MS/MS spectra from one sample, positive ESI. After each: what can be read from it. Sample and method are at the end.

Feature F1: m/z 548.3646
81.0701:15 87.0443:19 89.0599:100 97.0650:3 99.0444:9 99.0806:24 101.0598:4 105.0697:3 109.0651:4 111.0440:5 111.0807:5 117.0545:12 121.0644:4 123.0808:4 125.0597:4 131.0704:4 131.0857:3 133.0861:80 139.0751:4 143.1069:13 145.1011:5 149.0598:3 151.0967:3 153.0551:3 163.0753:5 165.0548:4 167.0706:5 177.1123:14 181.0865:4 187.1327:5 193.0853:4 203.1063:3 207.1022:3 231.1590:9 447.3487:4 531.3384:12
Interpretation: Likely formula C24H50O12 ([M+NH4]+, ion C24H54NO12+). It comes off at 5.3 min.
Fragment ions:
- 81.0701 C6H9+
- 87.0443 C4H7O2+
- 89.0599 C4H9O2+
- 99.0444 C5H7O2+
- 99.0806 C6H11O+
- 101.0598 C5H9O2+
- 111.0440 C6H7O2+
- 111.0807 C7H11O+
- 117.0545 C5H9O3+
- 131.0704 C6H11O3+
- 143.1069 C8H15O2+
- 145.1011 C11H13+
- 163.0753 C10H11O2+
- 167.0706 C9H11O3+
- 177.1123 C8H17O4+
- 187.1327 C10H19O3+
- 193.0853 C11H13O3+
- 231.1590 C12H23O4+
- 531.3384 C24H51O12+ loss of NH3

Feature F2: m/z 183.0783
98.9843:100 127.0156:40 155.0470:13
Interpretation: Best structure, with high confidence: Triethyl phosphate, CCOP(=O)(OCC)OCC (C6H15O4P, [M+H]+). It comes off at 5.4 min.
Fragment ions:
- 98.9843 H4O4P+ loss of C6H12
- 127.0156 C2H8O4P+ loss of C4H8
- 155.0470 C4H12O4P+ loss of C2H4
Chance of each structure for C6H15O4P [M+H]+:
- Triethyl phosphate, CCOP(=O)(OCC)OCC: 98%
- not listed: 2%

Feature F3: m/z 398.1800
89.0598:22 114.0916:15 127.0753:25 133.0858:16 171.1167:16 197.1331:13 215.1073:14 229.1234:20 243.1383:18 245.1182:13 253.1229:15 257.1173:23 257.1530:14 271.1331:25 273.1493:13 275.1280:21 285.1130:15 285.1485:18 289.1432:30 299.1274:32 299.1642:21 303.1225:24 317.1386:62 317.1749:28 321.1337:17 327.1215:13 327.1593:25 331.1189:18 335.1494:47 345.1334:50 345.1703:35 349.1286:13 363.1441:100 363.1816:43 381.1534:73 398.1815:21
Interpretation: Likely formula C19H24O8 ([M+NH4]+, ion C19H28NO8+). It comes off at 5.4 min.
Fragment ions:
- 89.0598 C4H9O2+
- 127.0753 C7H11O2+
- 171.1167 C13H15+
- 197.1331 C15H17+
- 215.1073 C14H15O2+
- 229.1234 C15H17O2+
- 243.1383 C16H19O2+
- 245.1182 C15H17O3+
- 253.1229 C17H17O2+
- 257.1173 C16H17O3+
- 257.1530 C17H21O2+
- 271.1331 C17H19O3+
- 273.1493 C17H21O3+
- 275.1280 C16H19O4+
- 285.1130 C17H17O4+
- 285.1485 C18H21O3+
- 289.1432 C17H21O4+
- 299.1274 C18H19O4+ loss of CH9NO4
- 303.1225 C17H19O5+ loss of C2H9NO3
- 317.1386 C18H21O5+ loss of CH7NO3
- 321.1337 C17H21O6+ loss of C2H7NO2
- 331.1189 C18H19O6+ loss of CH9NO2
- 335.1494 C18H23O6+ loss of CH5NO2
- 345.1334 C19H21O6+ loss of 2 H2O + NH3
- 349.1286 C18H21O7+ loss of CH7NO
- 363.1441 C19H23O7+ loss of H2O + NH3
- 398.1815 C19H28NO8+ precursor

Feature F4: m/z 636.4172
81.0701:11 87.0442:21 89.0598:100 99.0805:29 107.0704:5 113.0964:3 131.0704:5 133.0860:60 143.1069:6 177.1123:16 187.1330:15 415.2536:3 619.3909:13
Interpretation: Likely formula C28H58O14 ([M+NH4]+, ion C28H62NO14+). It comes off at 5.4 min.
Fragment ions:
- 81.0701 C6H9+
- 87.0442 C4H7O2+
- 89.0598 C4H9O2+
- 99.0805 C6H11O+
- 107.0704 C4H11O3+
- 131.0704 C6H11O3+
- 143.1069 C8H15O2+
- 177.1123 C8H17O4+
- 187.1330 C10H19O3+
- 619.3909 C28H59O14+ loss of NH3

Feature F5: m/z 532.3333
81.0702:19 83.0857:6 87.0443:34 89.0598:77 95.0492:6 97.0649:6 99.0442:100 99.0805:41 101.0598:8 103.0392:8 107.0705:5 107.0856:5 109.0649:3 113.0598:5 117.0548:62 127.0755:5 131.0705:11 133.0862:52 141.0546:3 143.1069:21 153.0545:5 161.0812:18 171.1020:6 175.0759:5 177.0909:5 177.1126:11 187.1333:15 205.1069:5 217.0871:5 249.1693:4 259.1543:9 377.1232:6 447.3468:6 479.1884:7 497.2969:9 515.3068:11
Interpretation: Likely formula C23H46O12 ([M+NH4]+, ion C23H50NO12+). It comes off at 5.4 min.
Fragment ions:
- 81.0702 C6H9+
- 83.0857 C6H11+
- 87.0443 C4H7O2+
- 89.0598 C4H9O2+
- 95.0492 C6H7O+
- 97.0649 C6H9O+
- 99.0442 C5H7O2+
- 99.0805 C6H11O+
- 101.0598 C5H9O2+
- 103.0392 C4H7O3+
- 107.0705 C4H11O3+
- 107.0856 C8H11+
- 113.0598 C6H9O2+
- 117.0548 C5H9O3+
- 127.0755 C7H11O2+
- 131.0705 C6H11O3+
- 143.1069 C8H15O2+
- 153.0545 C8H9O3+
- 161.0812 C7H13O4+
- 171.1020 C9H15O3+
- 175.0759 C11H11O2+
- 177.0909 C11H13O2+
- 177.1126 C8H17O4+
- 187.1333 C10H19O3+
- 205.1069 C9H17O5+
- 217.0871 C13H13O3+
- 249.1693 C12H25O5+
- 259.1543 C13H23O5+
- 497.2969 C23H45O11+ loss of H2O + NH3
- 515.3068 C23H47O12+ loss of NH3

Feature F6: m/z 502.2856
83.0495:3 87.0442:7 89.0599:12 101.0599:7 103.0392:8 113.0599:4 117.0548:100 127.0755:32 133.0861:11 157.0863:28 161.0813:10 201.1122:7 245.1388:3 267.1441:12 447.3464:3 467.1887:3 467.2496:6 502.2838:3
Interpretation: Likely formula C21H40O12 ([M+NH4]+, ion C21H44NO12+). It comes off at 5.4 min.
Fragment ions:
- 87.0442 C4H7O2+
- 89.0599 C4H9O2+
- 101.0599 C5H9O2+
- 103.0392 C4H7O3+
- 113.0599 C6H9O2+
- 117.0548 C5H9O3+
- 127.0755 C7H11O2+
- 157.0863 C8H13O3+
- 161.0813 C7H13O4+
- 201.1122 C10H17O4+
- 267.1441 C11H23O7+
- 467.2496 C21H39O11+ loss of H2O + NH3
- 502.2838 C21H44NO12+ precursor

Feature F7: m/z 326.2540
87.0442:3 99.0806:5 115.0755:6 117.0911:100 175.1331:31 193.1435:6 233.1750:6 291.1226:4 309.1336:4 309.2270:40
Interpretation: Likely formula C15H32O6 ([M+NH4]+, ion C15H36NO6+). Likely class: Organooxygen compounds. It comes off at 5.5 min.
Fragment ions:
- 99.0806 C6H11O+
- 115.0755 C6H11O2+
- 117.0911 C6H13O2+
- 175.1331 C9H19O3+
- 193.1435 C9H21O4+
- 233.1750 C12H25O4+ loss of C3H11NO2
- 309.2270 C15H33O6+ loss of NH3

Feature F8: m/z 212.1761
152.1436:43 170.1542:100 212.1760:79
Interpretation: Likely formula C11H21N3O ([M+H]+, ion C11H22N3O+). It comes off at 5.5 min.
Fragment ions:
- 152.1436 C10H18N+ loss of CH4N2O
- 170.1542 C10H20NO+ loss of CH2N2
- 212.1760 C11H22N3O+ precursor

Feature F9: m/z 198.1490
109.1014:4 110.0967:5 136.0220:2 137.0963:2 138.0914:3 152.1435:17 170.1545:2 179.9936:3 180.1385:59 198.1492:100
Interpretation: Ion formula C11H20NO2+; adduct and structure open. It comes off at 5.5 min.
Fragment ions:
- 109.1014 C8H13+ loss of C3H7NO2
- 110.0967 C7H12N+ loss of C4H8O2
- 138.0914 C8H12NO+ loss of C3H8O
- 152.1435 C10H18N+ loss of CH2O2
- 170.1545 C10H20NO+ loss of CO
- 180.1385 C11H18NO+ loss of H2O
- 198.1492 C11H20NO2+ precursor

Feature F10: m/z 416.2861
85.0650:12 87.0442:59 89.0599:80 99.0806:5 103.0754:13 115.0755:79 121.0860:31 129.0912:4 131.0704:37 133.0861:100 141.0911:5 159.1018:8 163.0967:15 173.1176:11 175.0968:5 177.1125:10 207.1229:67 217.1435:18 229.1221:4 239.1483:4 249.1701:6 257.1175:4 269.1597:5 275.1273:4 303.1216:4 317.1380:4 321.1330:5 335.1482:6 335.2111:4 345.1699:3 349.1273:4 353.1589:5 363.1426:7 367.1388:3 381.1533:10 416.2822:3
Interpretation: Likely formula C18H38O9 ([M+NH4]+, ion C18H42NO9+). It comes off at 5.5 min.
Fragment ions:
- 85.0650 C5H9O+
- 87.0442 C4H7O2+
- 89.0599 C4H9O2+
- 99.0806 C6H11O+
- 103.0754 C5H11O2+
- 115.0755 C6H11O2+
- 121.0860 C5H13O3+
- 131.0704 C6H11O3+
- 141.0911 C8H13O2+
- 159.1018 C8H15O3+
- 163.0967 C7H15O4+
- 173.1176 C9H17O3+
- 175.0968 C8H15O4+
- 177.1125 C8H17O4+
- 207.1229 C9H19O5+
- 217.1435 C11H21O4+
- 269.1597 C11H25O7+
- 416.2822 C18H42NO9+ precursor

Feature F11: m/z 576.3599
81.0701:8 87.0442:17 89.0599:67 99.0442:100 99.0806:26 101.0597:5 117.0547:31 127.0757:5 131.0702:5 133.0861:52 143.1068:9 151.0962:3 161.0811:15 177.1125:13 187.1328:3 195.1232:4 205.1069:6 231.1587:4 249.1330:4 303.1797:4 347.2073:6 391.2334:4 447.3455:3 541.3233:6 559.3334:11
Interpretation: Likely formula C25H50O13 ([M+NH4]+, ion C25H54NO13+). It comes off at 5.5 min.
Fragment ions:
- 81.0701 C6H9+
- 87.0442 C4H7O2+
- 89.0599 C4H9O2+
- 99.0442 C5H7O2+
- 99.0806 C6H11O+
- 101.0597 C5H9O2+
- 117.0547 C5H9O3+
- 127.0757 C7H11O2+
- 131.0702 C6H11O3+
- 143.1068 C8H15O2+
- 161.0811 C7H13O4+
- 177.1125 C8H17O4+
- 195.1232 C8H19O5+
- 205.1069 C9H17O5+
- 231.1587 C12H23O4+
- 249.1330 C11H21O6+
- 541.3233 C25H49O12+ loss of H2O + NH3
- 559.3334 C25H51O13+ loss of NH3

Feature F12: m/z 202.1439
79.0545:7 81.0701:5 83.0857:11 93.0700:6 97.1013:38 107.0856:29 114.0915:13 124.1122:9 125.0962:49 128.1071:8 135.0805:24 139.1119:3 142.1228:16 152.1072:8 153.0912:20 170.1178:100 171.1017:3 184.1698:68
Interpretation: Likely formula C10H19NO3 ([M+H]+, ion C10H20NO3+). It comes off at 5.6 min.
Fragment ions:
- 79.0545 C6H7+
- 81.0701 C6H9+
- 83.0857 C6H11+
- 93.0700 C7H9+
- 97.1013 C7H13+
- 107.0856 C8H11+ loss of C2H9NO3
- 114.0915 C6H12NO+ loss of C4H8O2
- 124.1122 C8H14N+ loss of C2H6O3
- 125.0962 C8H13O+ loss of C2H7NO2
- 128.1071 C7H14NO+ loss of C3H6O2
- 135.0805 C9H11O+ loss of CH9NO2
- 142.1228 C8H16NO+ loss of C2H4O2
- 152.1072 C9H14NO+ loss of CH6O2
- 153.0912 C9H13O2+ loss of CH7NO
- 170.1178 C9H16NO2+ loss of CH4O
Chance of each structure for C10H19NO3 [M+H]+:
- methyl 9-amino-9-oxononanoate, COC(=O)CCCCCCCC(N)=O: 42%
- 10-amino-10-oxodecanoic acid, NC(=O)CCCCCCCCC(=O)O: 3%
- 8-amino-3,6-dimethyl-8-oxooctanoic acid, CC(CCC(C)CC(=O)O)CC(N)=O: 3%
- not listed: 52%

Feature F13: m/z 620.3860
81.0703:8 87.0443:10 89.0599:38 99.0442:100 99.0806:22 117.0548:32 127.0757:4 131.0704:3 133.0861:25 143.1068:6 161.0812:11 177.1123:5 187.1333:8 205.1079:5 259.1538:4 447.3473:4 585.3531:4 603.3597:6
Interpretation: Likely formula C27H54O14 ([M+NH4]+, ion C27H58NO14+). It comes off at 5.6 min.
Fragment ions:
- 81.0703 C6H9+
- 87.0443 C4H7O2+
- 89.0599 C4H9O2+
- 99.0442 C5H7O2+
- 99.0806 C6H11O+
- 117.0548 C5H9O3+
- 143.1068 C8H15O2+
- 161.0812 C7H13O4+
- 177.1123 C8H17O4+
- 187.1333 C10H19O3+
- 205.1079 C9H17O5+
- 603.3597 C27H55O14+ loss of NH3

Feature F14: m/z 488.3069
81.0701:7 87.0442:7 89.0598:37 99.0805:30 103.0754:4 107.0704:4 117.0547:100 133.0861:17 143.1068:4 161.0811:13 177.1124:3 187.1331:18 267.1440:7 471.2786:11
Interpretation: Likely formula C21H42O11 ([M+NH4]+, ion C21H46NO11+). It comes off at 5.6 min.
Fragment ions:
- 81.0701 C6H9+
- 87.0442 C4H7O2+
- 89.0598 C4H9O2+
- 99.0805 C6H11O+
- 117.0547 C5H9O3+
- 161.0811 C7H13O4+
- 187.1331 C10H19O3+
- 267.1440 C11H23O7+

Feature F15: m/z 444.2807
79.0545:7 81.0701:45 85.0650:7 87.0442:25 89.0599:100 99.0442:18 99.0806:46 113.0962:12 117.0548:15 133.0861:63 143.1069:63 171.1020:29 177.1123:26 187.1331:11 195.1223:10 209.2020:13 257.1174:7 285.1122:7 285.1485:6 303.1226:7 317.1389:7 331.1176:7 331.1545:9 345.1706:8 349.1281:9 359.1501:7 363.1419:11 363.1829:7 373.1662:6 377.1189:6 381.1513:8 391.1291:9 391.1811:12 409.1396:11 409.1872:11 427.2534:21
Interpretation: Likely formula C19H38O10 ([M+NH4]+, ion C19H42NO10+). It comes off at 5.7 min.
Fragment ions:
- 79.0545 C6H7+
- 81.0701 C6H9+
- 85.0650 C5H9O+
- 87.0442 C4H7O2+
- 89.0599 C4H9O2+
- 99.0442 C5H7O2+
- 99.0806 C6H11O+
- 113.0962 C7H13O+
- 117.0548 C5H9O3+
- 143.1069 C8H15O2+
- 171.1020 C9H15O3+
- 177.1123 C8H17O4+
- 187.1331 C10H19O3+
- 195.1223 C8H19O5+
- 427.2534 C19H39O10+ loss of NH3

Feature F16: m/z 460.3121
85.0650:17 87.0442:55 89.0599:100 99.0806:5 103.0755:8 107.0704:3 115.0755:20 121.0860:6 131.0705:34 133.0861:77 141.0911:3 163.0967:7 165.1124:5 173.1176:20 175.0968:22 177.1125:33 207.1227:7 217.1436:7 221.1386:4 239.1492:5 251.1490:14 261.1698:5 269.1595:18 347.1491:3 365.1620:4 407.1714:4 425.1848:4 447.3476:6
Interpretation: Likely formula C20H42O10 ([M+NH4]+, ion C20H46NO10+). It comes off at 5.7 min.
Fragment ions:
- 85.0650 C5H9O+
- 87.0442 C4H7O2+
- 89.0599 C4H9O2+
- 99.0806 C6H11O+
- 103.0755 C5H11O2+
- 115.0755 C6H11O2+
- 121.0860 C5H13O3+
- 131.0705 C6H11O3+
- 163.0967 C7H15O4+
- 165.1124 C7H17O4+
- 173.1176 C9H17O3+
- 175.0968 C8H15O4+
- 177.1125 C8H17O4+
- 207.1227 C9H19O5+
- 217.1436 C11H21O4+
- 239.1492 C10H23O6+
- 251.1490 C11H23O6+
- 269.1595 C11H25O7+

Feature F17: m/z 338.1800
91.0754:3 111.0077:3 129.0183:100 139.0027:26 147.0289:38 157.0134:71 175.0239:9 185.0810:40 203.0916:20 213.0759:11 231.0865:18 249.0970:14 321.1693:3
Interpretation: Likely formula C14H24O8 ([M+NH4]+, ion C14H28NO8+). It comes off at 5.8 min.
Fragment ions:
- 129.0183 C5H5O4+
- 147.0289 C5H7O5+
- 157.0134 C6H5O5+
- 175.0239 C6H7O6+
- 185.0810 C9H13O4+
- 203.0916 C9H15O5+
- 249.0970 C10H17O7+ loss of C4H11NO

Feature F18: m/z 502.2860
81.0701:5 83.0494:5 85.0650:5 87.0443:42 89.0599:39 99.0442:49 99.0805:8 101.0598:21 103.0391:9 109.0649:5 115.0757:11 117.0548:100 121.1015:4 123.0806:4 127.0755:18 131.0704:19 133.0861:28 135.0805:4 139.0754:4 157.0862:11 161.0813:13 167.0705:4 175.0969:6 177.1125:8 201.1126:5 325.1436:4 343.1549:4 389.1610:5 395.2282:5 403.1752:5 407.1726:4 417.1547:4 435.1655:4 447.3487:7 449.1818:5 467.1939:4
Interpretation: Likely formula C21H40O12 ([M+NH4]+, ion C21H44NO12+). It comes off at 5.8 min.
Fragment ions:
- 81.0701 C6H9+
- 83.0494 C5H7O+
- 85.0650 C5H9O+
- 87.0443 C4H7O2+
- 89.0599 C4H9O2+
- 99.0442 C5H7O2+
- 99.0805 C6H11O+
- 101.0598 C5H9O2+
- 103.0391 C4H7O3+
- 109.0649 C7H9O+
- 115.0757 C6H11O2+
- 117.0548 C5H9O3+
- 127.0755 C7H11O2+
- 131.0704 C6H11O3+
- 157.0862 C8H13O3+
- 161.0813 C7H13O4+
- 175.0969 C8H15O4+
- 177.1125 C8H17O4+
- 201.1126 C10H17O4+
- 395.2282 C18H35O9+
Chance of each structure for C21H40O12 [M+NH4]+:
- COC(=O)CCOCCOCCOCCOCCOCCOCCOCCOCCC(=O)O: 27%
- COC(=O)CCOCCOCCOCCOCCOCCOCCOCCOCC(=O)OC: 14%
- CC(=O)OCCOCCOCCOCCOCCOCCOCCOCCOCCC(=O)O: 6%
- not listed: 53%

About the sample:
Source given for the study: environmental samples
MS platform: Q Exactive
Sample: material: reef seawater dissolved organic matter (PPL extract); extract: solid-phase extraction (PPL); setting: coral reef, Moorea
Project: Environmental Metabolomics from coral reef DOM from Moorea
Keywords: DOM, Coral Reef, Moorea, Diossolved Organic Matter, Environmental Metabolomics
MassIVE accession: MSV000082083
